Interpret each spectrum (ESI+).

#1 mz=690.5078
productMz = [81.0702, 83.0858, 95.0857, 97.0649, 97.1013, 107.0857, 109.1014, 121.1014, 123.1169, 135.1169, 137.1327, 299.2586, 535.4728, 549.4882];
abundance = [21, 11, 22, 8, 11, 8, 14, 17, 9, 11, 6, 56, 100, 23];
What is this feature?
The ion is C37H73NO8P+. Elutes at 5.4 min.
Peaks: 81.0702 C6H9+; 83.0858 C6H11+; 95.0857 C7H11+; 97.0649 C6H9O+; 97.1013 C7H13+; 107.0857 C8H11+; 109.1014 C8H13+; 121.1014 C9H13+; 123.1169 C9H15+; 135.1169 C10H15+; 137.1327 C10H17+; 299.2586 C18H35O3+; 535.4728 C34H63O4+; 549.4882 C35H65O4+

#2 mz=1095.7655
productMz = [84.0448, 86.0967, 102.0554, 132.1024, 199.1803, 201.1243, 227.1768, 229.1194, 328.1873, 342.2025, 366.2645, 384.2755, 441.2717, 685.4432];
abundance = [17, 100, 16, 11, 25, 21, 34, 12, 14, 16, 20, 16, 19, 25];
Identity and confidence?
Ion C56H103N8O13+, likely [M+NH4]+ of C56H99N7O13; structure open. Elutes at 5.8 min.
Peaks: 84.0448 C4H6NO+; 86.0967 C5H12N+; 102.0554 C4H8NO2+; 132.1024 C6H14NO2+; 199.1803 C11H23N2O+; 201.1243 C9H17N2O3+; 342.2025 C16H28N3O5+; 685.4432 C39H61N2O8+

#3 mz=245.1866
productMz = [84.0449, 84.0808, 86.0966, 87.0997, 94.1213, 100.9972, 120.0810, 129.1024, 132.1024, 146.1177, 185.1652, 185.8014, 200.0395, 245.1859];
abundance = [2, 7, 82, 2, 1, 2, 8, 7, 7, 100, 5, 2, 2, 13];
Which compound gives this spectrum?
Ion C12H25N2O3+, likely [M+H]+ of C12H24N2O3; structure open. Elutes at 2.4 min.
Peaks: 84.0808 C5H10N+; 86.0966 C5H12N+; 120.0810 C8H10N+; 129.1024 C6H13N2O+; 132.1024 C6H14NO2+; 146.1177 C7H16NO2+; 185.1652 C10H21N2O+; 245.1859 C12H25N2O3+ (precursor)

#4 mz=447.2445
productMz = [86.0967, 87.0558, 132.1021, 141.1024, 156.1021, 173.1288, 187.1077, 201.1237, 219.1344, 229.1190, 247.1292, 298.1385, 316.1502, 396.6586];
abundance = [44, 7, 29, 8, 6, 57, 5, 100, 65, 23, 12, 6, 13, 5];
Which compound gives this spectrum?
Ion C19H35N4O8+, likely [M+H]+ of C19H34N4O8; structure open. Elutes at 2.4 min.
Peaks: 86.0967 C5H12N+; 87.0558 C3H7N2O+; 132.1021 C6H14NO2+; 141.1024 C7H13N2O+; 156.1021 C8H14NO2+; 173.1288 C8H17N2O2+; 187.1077 C8H15N2O3+; 201.1237 C9H17N2O3+; 219.1344 C9H19N2O4+; 229.1190 C10H17N2O4+; 247.1292 C10H19N2O5+; 316.1502 C13H22N3O6+

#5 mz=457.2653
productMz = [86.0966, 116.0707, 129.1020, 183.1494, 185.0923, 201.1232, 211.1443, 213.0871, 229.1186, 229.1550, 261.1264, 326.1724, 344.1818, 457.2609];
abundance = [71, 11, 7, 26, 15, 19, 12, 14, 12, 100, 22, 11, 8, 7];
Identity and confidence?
Ion C21H37N4O7+, likely [M+H]+ of C21H36N4O7; structure open. Elutes at 2.5 min.
Peaks: 86.0966 C5H12N+; 116.0707 C5H10NO2+; 129.1020 C6H13N2O+; 183.1494 C10H19N2O+; 185.0923 C8H13N2O3+; 201.1232 C9H17N2O3+; 211.1443 C11H19N2O2+; 213.0871 C9H13N2O4+; 229.1186 C10H17N2O4+; 229.1550 C11H21N2O3+; 326.1724 C15H24N3O5+; 344.1818 C15H26N3O6+; 457.2609 C21H37N4O7+ (precursor)

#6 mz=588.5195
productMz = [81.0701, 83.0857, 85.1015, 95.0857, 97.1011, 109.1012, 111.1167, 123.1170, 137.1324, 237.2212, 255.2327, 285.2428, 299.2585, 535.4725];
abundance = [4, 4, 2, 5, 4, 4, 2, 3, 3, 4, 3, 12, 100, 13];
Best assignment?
Ion C34H70NO6+, likely [M+NH4]+ of C34H66O6; structure open. Elutes at 6.6 min.
Peaks: 95.0857 C7H11+; 109.1012 C8H13+; 237.2212 C16H29O+; 285.2428 C17H33O3+; 299.2585 C18H35O3+; 535.4725 C34H63O4+

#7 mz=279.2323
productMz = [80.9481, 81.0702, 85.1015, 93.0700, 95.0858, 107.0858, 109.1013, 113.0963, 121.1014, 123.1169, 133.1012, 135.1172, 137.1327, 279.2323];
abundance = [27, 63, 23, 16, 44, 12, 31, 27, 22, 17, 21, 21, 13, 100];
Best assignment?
The ion is C18H31O2+. Elutes at 4.4 min.
Peaks: 81.0702 C6H9+; 85.1015 C6H13+; 93.0700 C7H9+; 95.0858 C7H11+; 107.0858 C8H11+; 109.1013 C8H13+; 113.0963 C7H13O+; 121.1014 C9H13+; 123.1169 C9H15+; 133.1012 C10H13+; 135.1172 C10H15+; 137.1327 C10H17+; 279.2323 C18H31O2+ (precursor)

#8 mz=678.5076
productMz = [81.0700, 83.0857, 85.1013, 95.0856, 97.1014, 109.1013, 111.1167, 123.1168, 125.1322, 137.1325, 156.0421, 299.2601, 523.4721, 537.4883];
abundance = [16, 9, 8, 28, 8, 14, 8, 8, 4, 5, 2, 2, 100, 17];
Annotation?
The ion is C36H73NO8P+. Class: Glycerophospholipids. Elutes at 7.0 min.
Peaks: 81.0700 C6H9+; 83.0857 C6H11+; 85.1013 C6H13+; 95.0856 C7H11+; 97.1014 C7H13+; 109.1013 C8H13+; 111.1167 C8H15+; 123.1168 C9H15+; 137.1325 C10H17+; 523.4721 C33H63O4+; 537.4883 C34H65O4+

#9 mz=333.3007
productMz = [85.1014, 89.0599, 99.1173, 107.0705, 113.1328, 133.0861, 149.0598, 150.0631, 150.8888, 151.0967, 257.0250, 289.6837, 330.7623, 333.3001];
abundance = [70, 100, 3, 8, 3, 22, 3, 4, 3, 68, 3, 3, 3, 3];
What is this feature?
The ion is C19H41O4+. Elutes at 5.5 min.
Peaks: 85.1014 C6H13+; 107.0705 C4H11O3+; 151.0967 C6H15O4+; 333.3001 C19H41O4+ (precursor)

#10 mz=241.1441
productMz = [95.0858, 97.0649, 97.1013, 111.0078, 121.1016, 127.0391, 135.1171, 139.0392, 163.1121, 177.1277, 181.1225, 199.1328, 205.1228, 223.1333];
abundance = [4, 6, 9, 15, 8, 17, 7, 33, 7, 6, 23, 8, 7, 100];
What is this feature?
Ion C13H21O4+, likely [M+H]+ of C13H20O4; structure open. Elutes at 3.1 min.
Peaks: 95.0858 C7H11+; 97.0649 C6H9O+; 97.1013 C7H13+; 111.0078 C5H3O3+; 121.1016 C9H13+; 127.0391 C6H7O3+; 135.1171 C10H15+; 139.0392 C7H7O3+; 163.1121 C11H15O+; 177.1277 C12H17O+; 181.1225 C11H17O2+; 199.1328 C11H19O3+; 205.1228 C13H17O2+; 223.1333 C13H19O3+
Candidates for C13H20O4 [M+H]+, with the chance of each: O=c1cc(O)cc(CCCCCCCCO)o1 (in silico) 8%; CC(O)CCCCCCc1cc(O)cc(=O)o1 (in silico) 3%; not listed 89%

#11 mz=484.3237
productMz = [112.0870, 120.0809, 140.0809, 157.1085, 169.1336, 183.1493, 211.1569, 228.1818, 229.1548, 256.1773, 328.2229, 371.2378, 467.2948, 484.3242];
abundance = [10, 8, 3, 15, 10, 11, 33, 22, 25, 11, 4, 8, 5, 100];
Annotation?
Ion C22H42N7O5+, likely [M+H]+ of C22H41N7O5; structure open. Elutes at 2.5 min.
Peaks: 112.0870 C5H10N3+; 120.0809 C8H10N+; 157.1085 C6H13N4O+; 169.1336 C9H17N2O+; 183.1493 C10H19N2O+; 228.1818 C10H22N5O+; 229.1548 C11H21N2O3+; 256.1773 C11H22N5O2+; 328.2229 C16H30N3O4+; 484.3242 C22H42N7O5+ (precursor)
Candidates for C22H41N7O5 [M+H]+, with the chance of each: CCC(C)C(NC(=O)C1CCCN1C(=O)C(NC(=O)C(N)CCCNC(=N)N)C(C)C)C(=O)O (in silico) 8%; CC(C)CC(NC(=O)C1CCCN1C(=O)C(NC(=O)C(N)CCCNC(=N)N)C(C)C)C(=O)O (in silico) 7%; not listed 85%

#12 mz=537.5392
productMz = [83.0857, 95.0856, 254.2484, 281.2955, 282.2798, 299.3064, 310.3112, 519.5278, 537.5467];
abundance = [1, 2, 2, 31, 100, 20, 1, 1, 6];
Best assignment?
Not annotated. Elutes at 7.1 min.

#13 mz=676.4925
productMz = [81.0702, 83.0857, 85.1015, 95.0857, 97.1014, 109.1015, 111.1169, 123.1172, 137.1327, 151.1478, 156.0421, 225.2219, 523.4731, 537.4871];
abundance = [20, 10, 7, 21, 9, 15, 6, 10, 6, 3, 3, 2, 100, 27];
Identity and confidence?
The ion is C36H71NO8P+. Elutes at 7.6 min.
Peaks: 81.0702 C6H9+; 83.0857 C6H11+; 85.1015 C6H13+; 95.0857 C7H11+; 97.1014 C7H13+; 109.1015 C8H13+; 111.1169 C8H15+; 123.1172 C9H15+; 137.1327 C10H17+; 523.4731 C33H63O4+; 537.4871 C34H65O4+

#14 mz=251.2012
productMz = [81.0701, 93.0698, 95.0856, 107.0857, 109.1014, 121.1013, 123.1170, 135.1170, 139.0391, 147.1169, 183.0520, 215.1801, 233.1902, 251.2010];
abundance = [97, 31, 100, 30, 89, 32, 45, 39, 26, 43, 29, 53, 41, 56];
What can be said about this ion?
The ion is C16H27O2+. Elutes at 3.7 min.
Peaks: 81.0701 C6H9+; 93.0698 C7H9+; 95.0856 C7H11+; 107.0857 C8H11+; 109.1014 C8H13+; 121.1013 C9H13+; 123.1170 C9H15+; 135.1170 C10H15+; 147.1169 C11H15+; 215.1801 C16H23+; 233.1902 C16H25O+; 251.2010 C16H27O2+ (precursor)

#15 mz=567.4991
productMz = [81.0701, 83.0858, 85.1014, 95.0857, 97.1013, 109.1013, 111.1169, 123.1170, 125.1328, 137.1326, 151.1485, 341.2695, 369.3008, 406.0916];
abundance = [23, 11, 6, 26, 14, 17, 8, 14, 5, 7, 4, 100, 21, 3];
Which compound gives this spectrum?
Formula only (level 4): ion C35H67O5+; adduct uncertain. Elutes at 7.3 min.
Peaks: 81.0701 C6H9+; 83.0858 C6H11+; 85.1014 C6H13+; 95.0857 C7H11+; 97.1013 C7H13+; 109.1013 C8H13+; 111.1169 C8H15+; 123.1170 C9H15+; 125.1328 C9H17+; 137.1326 C10H17+; 151.1485 C11H19+; 341.2695 C20H37O4+; 369.3008 C22H41O4+

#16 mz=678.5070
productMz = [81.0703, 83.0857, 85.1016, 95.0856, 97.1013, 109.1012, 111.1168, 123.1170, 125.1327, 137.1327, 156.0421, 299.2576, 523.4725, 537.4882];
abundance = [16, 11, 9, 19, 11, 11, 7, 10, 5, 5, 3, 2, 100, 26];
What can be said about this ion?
The ion is C36H73NO8P+. Elutes at 6.3 min.
Peaks: 81.0703 C6H9+; 83.0857 C6H11+; 85.1016 C6H13+; 95.0856 C7H11+; 97.1013 C7H13+; 109.1012 C8H13+; 111.1168 C8H15+; 123.1170 C9H15+; 125.1327 C9H17+; 137.1327 C10H17+; 523.4725 C33H63O4+; 537.4882 C34H65O4+

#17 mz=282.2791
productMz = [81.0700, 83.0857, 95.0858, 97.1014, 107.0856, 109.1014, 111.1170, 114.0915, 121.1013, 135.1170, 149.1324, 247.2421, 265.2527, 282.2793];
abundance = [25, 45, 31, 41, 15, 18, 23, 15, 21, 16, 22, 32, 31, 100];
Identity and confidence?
FA 18:1 amide, C18H35NO, [M+H]+ (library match). Elutes at 5.7 min.
Peaks: 81.0700 C6H9+; 83.0857 C6H11+; 95.0858 C7H11+; 97.1014 C7H13+; 107.0856 C8H11+; 109.1014 C8H13+; 111.1170 C8H15+; 114.0915 C6H12NO+; 121.1013 C9H13+; 135.1170 C10H15+; 149.1324 C11H17+; 247.2421 C18H31+; 265.2527 C18H33O+; 282.2793 C18H36NO+ (precursor)

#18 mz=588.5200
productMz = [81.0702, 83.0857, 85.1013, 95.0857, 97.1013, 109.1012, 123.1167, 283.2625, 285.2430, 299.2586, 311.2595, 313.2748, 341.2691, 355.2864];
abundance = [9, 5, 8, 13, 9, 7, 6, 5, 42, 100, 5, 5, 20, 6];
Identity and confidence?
Ion C34H70NO6+, likely [M+NH4]+ of C34H66O6; structure open. Elutes at 7.1 min.
Peaks: 81.0702 C6H9+; 83.0857 C6H11+; 85.1013 C6H13+; 95.0857 C7H11+; 97.1013 C7H13+; 109.1012 C8H13+; 123.1167 C9H15+; 283.2625 C18H35O2+; 285.2430 C17H33O3+; 299.2586 C18H35O3+; 311.2595 C19H35O3+; 313.2748 C19H37O3+

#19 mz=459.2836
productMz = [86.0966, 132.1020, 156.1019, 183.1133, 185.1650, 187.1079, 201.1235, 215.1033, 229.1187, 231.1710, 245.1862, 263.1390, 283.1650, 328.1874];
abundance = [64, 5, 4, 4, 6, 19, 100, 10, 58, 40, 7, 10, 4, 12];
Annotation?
Ion C21H39N4O7+, likely [M+H]+ of C21H38N4O7; structure open. Elutes at 2.6 min.
Peaks: 86.0966 C5H12N+; 132.1020 C6H14NO2+; 156.1019 C8H14NO2+; 185.1650 C10H21N2O+; 187.1079 C8H15N2O3+; 201.1235 C9H17N2O3+; 215.1033 C9H15N2O4+; 229.1187 C10H17N2O4+; 231.1710 C11H23N2O3+; 245.1862 C12H25N2O3+; 283.1650 C14H23N2O4+; 328.1874 C15H26N3O5+

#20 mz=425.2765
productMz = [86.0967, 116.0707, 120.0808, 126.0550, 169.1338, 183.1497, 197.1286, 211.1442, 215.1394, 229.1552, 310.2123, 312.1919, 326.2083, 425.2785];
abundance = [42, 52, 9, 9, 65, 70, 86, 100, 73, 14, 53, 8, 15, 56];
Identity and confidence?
Ion C21H37N4O5+, likely [M+H]+ of C21H36N4O5; structure open. Elutes at 2.3 min.
Peaks: 86.0967 C5H12N+; 116.0707 C5H10NO2+; 120.0808 C8H10N+; 126.0550 C6H8NO2+; 169.1338 C9H17N2O+; 183.1497 C10H19N2O+; 197.1286 C10H17N2O2+; 211.1442 C11H19N2O2+; 215.1394 C10H19N2O3+; 229.1552 C11H21N2O3+; 310.2123 C16H28N3O3+; 312.1919 C15H26N3O4+; 326.2083 C16H28N3O4+; 425.2785 C21H37N4O5+ (precursor)
Candidates for C21H36N4O5 [M+H]+, with the chance of each: CC(C)CC(N)C(=O)N1CCCC1C(=O)NC(C(=O)N1CCCC1C(=O)O)C(C)C (in silico) 14%; CCC(C)C(N)C(=O)N1CCCC1C(=O)NC(C(=O)N1CCCC1C(=O)O)C(C)C (in silico) 4%; not listed 82%

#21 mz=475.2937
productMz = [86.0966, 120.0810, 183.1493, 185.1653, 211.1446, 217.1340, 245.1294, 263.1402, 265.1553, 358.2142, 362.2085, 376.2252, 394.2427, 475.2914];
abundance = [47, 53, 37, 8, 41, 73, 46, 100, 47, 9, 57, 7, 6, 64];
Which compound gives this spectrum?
Ion C25H39N4O5+, likely [M+H]+ of C25H38N4O5; structure open. Elutes at 2.9 min.
Peaks: 86.0966 C5H12N+; 120.0810 C8H10N+; 183.1493 C10H19N2O+; 185.1653 C10H21N2O+; 211.1446 C11H19N2O2+; 217.1340 C13H17N2O+; 245.1294 C14H17N2O2+; 263.1402 C14H19N2O3+; 265.1553 C14H21N2O3+; 362.2085 C19H28N3O4+; 475.2914 C25H39N4O5+ (precursor)
Candidates for C25H38N4O5 [M+H]+, with the chance of each: CC(C)CC(N)C(=O)N1CCCC1C(=O)NC(Cc1ccccc1)C(=O)NC(C(=O)O)C(C)C (in silico) 9%; CCC(C)C(N)C(=O)N1CCCC1C(=O)NC(Cc1ccccc1)C(=O)NC(C(=O)O)C(C)C (in silico) 7%; not listed 84%

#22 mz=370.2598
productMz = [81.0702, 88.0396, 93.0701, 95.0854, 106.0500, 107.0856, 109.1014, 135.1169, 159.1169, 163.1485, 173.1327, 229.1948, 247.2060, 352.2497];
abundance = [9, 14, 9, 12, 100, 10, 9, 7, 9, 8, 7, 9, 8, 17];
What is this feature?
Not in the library, but it fragments like FA 17:1 amide of serine offset by +13.9793 = +O -H2. Formula C20H35NO5, [M+H]+. Probably CH2 oxidized to a carbonyl; the site is not known. The formula is firmer than the structure. Elutes at 3.5 min.
Peaks: 81.0702 C6H9+; 88.0396 C3H6NO2+; 93.0701 C7H9+; 95.0854 C7H11+; 106.0500 C3H8NO3+; 107.0856 C8H11+; 109.1014 C8H13+; 135.1169 C10H15+; 163.1485 C12H19+; 247.2060 C17H27O+; 352.2497 C20H34NO4+

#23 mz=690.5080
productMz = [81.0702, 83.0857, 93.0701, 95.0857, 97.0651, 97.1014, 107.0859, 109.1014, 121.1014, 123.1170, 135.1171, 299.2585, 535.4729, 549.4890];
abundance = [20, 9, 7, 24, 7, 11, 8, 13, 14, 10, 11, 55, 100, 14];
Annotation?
The ion is C37H73NO8P+. Class: Glycerophospholipids. Elutes at 5.9 min.
Peaks: 81.0702 C6H9+; 83.0857 C6H11+; 93.0701 C7H9+; 95.0857 C7H11+; 97.0651 C6H9O+; 97.1014 C7H13+; 107.0859 C8H11+; 109.1014 C8H13+; 121.1014 C9H13+; 123.1170 C9H15+; 135.1171 C10H15+; 299.2585 C18H35O3+; 535.4729 C34H63O4+; 549.4890 C35H65O4+

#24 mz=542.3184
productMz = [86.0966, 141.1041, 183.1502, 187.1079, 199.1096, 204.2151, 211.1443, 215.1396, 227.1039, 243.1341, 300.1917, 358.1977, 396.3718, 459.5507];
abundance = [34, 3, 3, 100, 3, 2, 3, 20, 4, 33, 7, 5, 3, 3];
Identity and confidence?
Ion C25H44N5O8+, likely [M+H]+ of C25H43N5O8; structure open. Elutes at 2.4 min.
Peaks: 86.0966 C5H12N+; 187.1079 C8H15N2O3+; 215.1396 C10H19N2O3+; 227.1039 C10H15N2O4+; 243.1341 C11H19N2O4+; 300.1917 C14H26N3O4+; 358.1977 C16H28N3O6+

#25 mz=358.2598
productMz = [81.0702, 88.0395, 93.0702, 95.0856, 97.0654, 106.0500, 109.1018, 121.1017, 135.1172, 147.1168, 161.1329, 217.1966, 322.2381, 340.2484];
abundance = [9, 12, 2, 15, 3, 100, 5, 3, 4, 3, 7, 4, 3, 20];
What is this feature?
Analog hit: FA 13:1 amide of serine | [M+H]+ | delta +58.0419 | +C3H6O. Likely C19H35NO5, observed as [M+H]+. The scaffold is a hypothesis. Elutes at 4.2 min.
Peaks: 81.0702 C6H9+; 88.0395 C3H6NO2+; 93.0702 C7H9+; 95.0856 C7H11+; 97.0654 C6H9O+; 106.0500 C3H8NO3+; 109.1018 C8H13+; 121.1017 C9H13+; 135.1172 C10H15+; 340.2484 C19H34NO4+

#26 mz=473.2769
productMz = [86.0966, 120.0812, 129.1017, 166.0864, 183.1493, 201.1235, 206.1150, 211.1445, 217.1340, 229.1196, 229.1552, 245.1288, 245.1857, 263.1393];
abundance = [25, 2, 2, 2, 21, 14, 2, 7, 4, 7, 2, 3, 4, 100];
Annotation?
Ion C25H37N4O5+, likely [M+H]+ of C25H36N4O5; structure open. Elutes at 2.8 min.
Peaks: 86.0966 C5H12N+; 183.1493 C10H19N2O+; 201.1235 C9H17N2O3+; 211.1445 C11H19N2O2+; 229.1196 C10H17N2O4+; 245.1857 C12H25N2O3+; 263.1393 C14H19N2O3+
Candidates for C25H36N4O5 [M+H]+, with the chance of each: CCC(C)C(NC(=O)C1CCCN1)C(=O)N1CCCC1C(=O)NC(Cc1ccccc1)C(=O)O (in silico) 14%; CC(C)CC(NC(=O)C1CCCN1)C(=O)N1CCCC1C(=O)NC(Cc1ccccc1)C(=O)O (in silico) 4%; not listed 82%

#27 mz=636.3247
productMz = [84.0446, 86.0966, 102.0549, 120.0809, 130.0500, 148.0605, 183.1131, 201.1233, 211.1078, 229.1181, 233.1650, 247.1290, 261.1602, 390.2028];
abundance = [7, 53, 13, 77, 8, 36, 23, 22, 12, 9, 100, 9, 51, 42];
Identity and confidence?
Ion C30H46N5O10+, likely [M+H]+ of C30H45N5O10; structure open. Elutes at 2.4 min.
Peaks: 84.0446 C4H6NO+; 86.0966 C5H12N+; 102.0549 C4H8NO2+; 120.0809 C8H10N+; 130.0500 C5H8NO3+; 148.0605 C5H10NO4+; 183.1131 C9H15N2O2+; 201.1233 C9H17N2O3+; 211.1078 C10H15N2O3+; 229.1181 C10H17N2O4+; 233.1650 C14H21N2O+; 247.1290 C10H19N2O5+; 261.1602 C15H21N2O2+; 390.2028 C20H28N3O5+
Candidates for C30H45N5O10 [M+H]+, with the chance of each: CC(C)CC(NC(=O)C(N)Cc1ccccc1)C(=O)NC(CCC(=O)O)C(=O)NC(CCC(=O)O)C(=O)NC(C(=O)O)C(C)C 11%; CC(C)CC(NC(=O)C(N)Cc1ccccc1)C(=O)NC(CCC(=O)O)C(=O)NC(C(=O)NC(CCC(=O)O)C(=O)O)C(C)C (in silico) 9%; CCC(C)C(NC(=O)C(N)Cc1ccccc1)C(=O)NC(CCC(=O)O)C(=O)NC(C(=O)NC(CCC(=O)O)C(=O)O)C(C)C (in silico) 5%; not listed 75%

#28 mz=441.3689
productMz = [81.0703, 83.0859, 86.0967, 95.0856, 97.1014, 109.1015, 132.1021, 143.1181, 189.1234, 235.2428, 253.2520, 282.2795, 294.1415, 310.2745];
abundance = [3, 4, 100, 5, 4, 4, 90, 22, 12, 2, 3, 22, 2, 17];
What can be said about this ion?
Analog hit: Leu-C16:0 | CCCCCCCCCCCCCCCC(=O)NC(CC(C)C)C(=O)O | [M+H]+ | delta +71.0371 | +C3H5NO. Formula C25H48N2O4, [M+H]+. Treat the relationship as a lead only. Elutes at 5.7 min.
Peaks: 81.0703 C6H9+; 83.0859 C6H11+; 86.0967 C5H12N+; 95.0856 C7H11+; 97.1014 C7H13+; 109.1015 C8H13+; 132.1021 C6H14NO2+; 310.2745 C19H36NO2+

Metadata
Organism or sample type: Bacillus subtilis
Instrument: Q Exactive
Dataset: Bacillus-Fungus interaction IV
